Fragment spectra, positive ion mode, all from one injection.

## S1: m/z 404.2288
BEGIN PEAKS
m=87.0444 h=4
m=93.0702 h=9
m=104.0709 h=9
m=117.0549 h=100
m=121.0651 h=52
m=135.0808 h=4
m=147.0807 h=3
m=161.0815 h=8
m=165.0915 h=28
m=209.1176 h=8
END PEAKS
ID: Composition C19H34NO8+; not identified further. Elutes at 473 s.
Annotated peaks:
87.0444 C4H7O2+
93.0702 C7H9+
117.0549 C5H9O3+
121.0651 C8H9O+
161.0815 C7H13O4+
165.0915 C10H13O2+
209.1176 C12H17O3+ loss of C7H17NO5

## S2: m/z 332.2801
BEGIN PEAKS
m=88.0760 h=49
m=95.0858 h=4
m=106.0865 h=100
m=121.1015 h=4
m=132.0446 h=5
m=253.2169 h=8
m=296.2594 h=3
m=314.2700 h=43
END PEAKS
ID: C18H38NO4+; most likely C18H37NO4 as [M+H]+. No structure assigned. Elutes at 501 s.
Candidates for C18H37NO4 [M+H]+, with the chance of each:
O=C(CCCCCCCCCCCCCO)N(CCO)CCO (in silico) (7%)
CCCCCCC(O)CCCCCCC(=O)N(CCO)CCO (in silico) (3%)
other (90%)
Annotated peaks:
88.0760 C4H10NO+
106.0865 C4H12NO2+
253.2169 C16H29O2+ loss of C2H9NO2
314.2700 C18H36NO3+ loss of H2O

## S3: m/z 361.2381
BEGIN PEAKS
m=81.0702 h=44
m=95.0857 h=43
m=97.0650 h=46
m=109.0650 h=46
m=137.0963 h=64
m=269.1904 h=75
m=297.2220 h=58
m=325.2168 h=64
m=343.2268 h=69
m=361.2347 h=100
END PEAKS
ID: No confident match or formula. Elutes at 493 s.

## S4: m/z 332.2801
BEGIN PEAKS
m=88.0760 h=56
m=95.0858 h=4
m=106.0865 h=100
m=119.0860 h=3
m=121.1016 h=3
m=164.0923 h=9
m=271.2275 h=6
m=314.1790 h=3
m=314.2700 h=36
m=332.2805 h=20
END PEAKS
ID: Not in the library, but it fragments like a known compound (O=C(CCCCCCCCCO)N(CCO)CCO) offset by +56.0626 = +C4H8. Likely C18H37NO4, observed as [M+H]+. The link is tentative. Elutes at 470 s.
Annotated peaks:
88.0760 C4H10NO+
95.0858 C7H11+
106.0865 C4H12NO2+
271.2275 C16H31O3+ loss of C2H7NO
314.2700 C18H36NO3+ loss of H2O
332.2805 precursor

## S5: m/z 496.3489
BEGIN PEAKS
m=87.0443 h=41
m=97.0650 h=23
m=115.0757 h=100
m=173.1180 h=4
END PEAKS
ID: C24H50NO9+; most likely C24H46O9 as [M+NH4]+. No structure assigned. Elutes at 499 s.
Annotated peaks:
87.0443 C4H7O2+
97.0650 C6H9O+
115.0757 C6H11O2+

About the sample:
Source given for the study: environmental samples
Acquired on: Q Exactive
Preparation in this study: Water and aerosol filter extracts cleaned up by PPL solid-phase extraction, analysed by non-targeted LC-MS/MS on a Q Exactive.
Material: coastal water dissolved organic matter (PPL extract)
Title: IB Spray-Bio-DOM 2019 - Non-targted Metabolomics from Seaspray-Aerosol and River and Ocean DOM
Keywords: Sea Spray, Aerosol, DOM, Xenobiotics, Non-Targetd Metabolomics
